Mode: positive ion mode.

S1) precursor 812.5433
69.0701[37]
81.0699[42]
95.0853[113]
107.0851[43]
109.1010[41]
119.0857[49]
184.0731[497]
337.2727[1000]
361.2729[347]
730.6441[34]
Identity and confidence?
C44H79NO10P+; most likely C44H78NO10P as [M+H]+. No structure assigned. Retention 11.9 min. CE 27.5.
Peak formulas, by exact mass: 361.2729 C23H37O3+; 337.2727 C21H37O3+; 119.0857 C9H11+; 109.1010 C8H13+; 107.0851 C8H11+; 95.0853 C7H11+; 81.0699 C6H9+

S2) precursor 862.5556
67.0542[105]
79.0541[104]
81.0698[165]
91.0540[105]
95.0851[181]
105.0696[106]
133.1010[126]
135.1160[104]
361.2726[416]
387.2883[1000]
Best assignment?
Ion formula C48H81NO10P+; adduct and structure open. Retention 12.5 min. CE 27.5.
Peak formulas, by exact mass: 387.2883 C25H39O3+; 361.2726 C23H37O3+; 135.1160 C10H15+; 133.1010 C10H13+; 105.0696 C8H9+; 95.0851 C7H11+; 91.0540 C7H7+; 81.0698 C6H9+; 79.0541 C6H7+; 67.0542 C5H7+

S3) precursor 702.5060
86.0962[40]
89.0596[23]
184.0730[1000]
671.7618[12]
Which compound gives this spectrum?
C38H73NO8P+; most likely C38H72NO8P as [M+H]+. No structure assigned. Retention 12.2 min. CE 27.5.
Peak formulas, by exact mass: 86.0962 C5H12N+

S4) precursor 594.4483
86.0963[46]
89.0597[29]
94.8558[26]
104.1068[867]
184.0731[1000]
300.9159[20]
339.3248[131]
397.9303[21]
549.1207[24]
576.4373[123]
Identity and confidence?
Lipid: LPC 23:0 (C31H64NO7P, [M+H]+). The spectrum gives chain length, not branching or attachment site. Retention 12.4 min. CE 27.5.
Peak formulas, by exact mass: 576.4373 C31H63NO6P+; 339.3248 C22H43O2+; 104.1068 C5H14NO+; 86.0963 C5H12N+

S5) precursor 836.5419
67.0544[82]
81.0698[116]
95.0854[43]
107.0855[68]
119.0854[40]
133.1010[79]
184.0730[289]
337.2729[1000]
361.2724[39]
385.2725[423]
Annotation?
Ion formula C46H79NO10P+; adduct and structure open. Likely class: Glycerophospholipids. Retention 11.6 min. CE 27.5.
Peak formulas, by exact mass: 385.2725 C25H37O3+; 337.2729 C21H37O3+; 133.1010 C10H13+; 119.0854 C9H11+; 107.0855 C8H11+; 95.0854 C7H11+; 81.0698 C6H9+; 67.0544 C5H7+

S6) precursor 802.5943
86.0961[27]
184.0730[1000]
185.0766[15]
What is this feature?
[M+H]+ of PC 36:2;O, C44H84NO9P. Retention 12.4 min. CE 27.5.

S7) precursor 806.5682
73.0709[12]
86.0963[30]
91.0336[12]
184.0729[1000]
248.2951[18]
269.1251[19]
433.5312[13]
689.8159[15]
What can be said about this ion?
Lipid: PC 38:6 (C46H80NO8P, [M+H]+). Sum composition; the individual chains are not resolved. Retention 12.3 min. CE 27.5.

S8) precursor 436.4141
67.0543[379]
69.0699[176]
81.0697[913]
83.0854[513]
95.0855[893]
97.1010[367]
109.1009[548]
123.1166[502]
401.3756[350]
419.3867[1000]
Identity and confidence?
Ion formula C28H54NO2+; adduct and structure open. Retention 12.0 min. CE 27.5.
Peak formulas, by exact mass: 419.3867 C28H51O2+; 123.1166 C9H15+; 109.1009 C8H13+; 97.1010 C7H13+; 95.0855 C7H11+; 83.0854 C6H11+; 81.0697 C6H9+; 69.0699 C5H9+; 67.0543 C5H7+

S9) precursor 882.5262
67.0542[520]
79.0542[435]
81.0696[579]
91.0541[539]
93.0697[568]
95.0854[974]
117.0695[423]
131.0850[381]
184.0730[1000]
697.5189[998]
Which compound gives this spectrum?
phosphatidylserine; PS 44:11; C50H76NO10P; [M+H]+. Only the total of carbons and double bonds is known. Retention 12.1 min. CE 27.5.
Peak formulas, by exact mass: 697.5189 C47H69O4+; 131.0850 C10H11+; 117.0695 C9H9+; 95.0854 C7H11+; 93.0697 C7H9+; 91.0541 C7H7+; 81.0696 C6H9+; 79.0542 C6H7+; 67.0542 C5H7+

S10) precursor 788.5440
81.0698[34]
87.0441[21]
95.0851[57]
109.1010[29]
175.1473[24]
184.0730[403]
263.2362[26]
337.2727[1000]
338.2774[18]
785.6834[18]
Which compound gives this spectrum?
Ion formula C42H79NO10P+; adduct and structure open. Retention 12.3 min. CE 27.5.
Peak formulas, by exact mass: 337.2727 C21H37O3+; 95.0851 C7H11+

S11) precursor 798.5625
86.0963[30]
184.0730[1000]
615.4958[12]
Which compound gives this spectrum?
Ion formula C42H82NNaO9P+; adduct and structure open. Another ion of the same compound would help confirm this. Retention 12.0 min. CE 27.5.

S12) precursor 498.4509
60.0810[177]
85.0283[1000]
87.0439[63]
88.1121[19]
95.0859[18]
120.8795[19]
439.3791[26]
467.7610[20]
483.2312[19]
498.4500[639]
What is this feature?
acylcarnitine; CAR 23:0; C30H59NO4; [M+H]+. Retention 11.4 min. CE 27.5.
Peak formulas, by exact mass: 498.4500 C30H60NO4+ (precursor); 87.0439 C4H7O2+; 85.0283 C4H5O2+; 60.0810 C3H10N+

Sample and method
Mass spectrometer: Thermo Q Exactive Orbitrap
Study design: Heart lipidomics of wild type and CHCHD10 S55L heterozygous knock-in mice fed a control or high fat diet from in utero until 75 days. The study tests how high fat diet alters the heart lipid profile in mutant versus wild type mice.
Run details: method: positive mode; run type: pooled QC; sample source: Heart; chromatography: Reversed phase; Imtakt Cadenza CD-C18 (150 x 2.1mm, 3um); material: Heart
Data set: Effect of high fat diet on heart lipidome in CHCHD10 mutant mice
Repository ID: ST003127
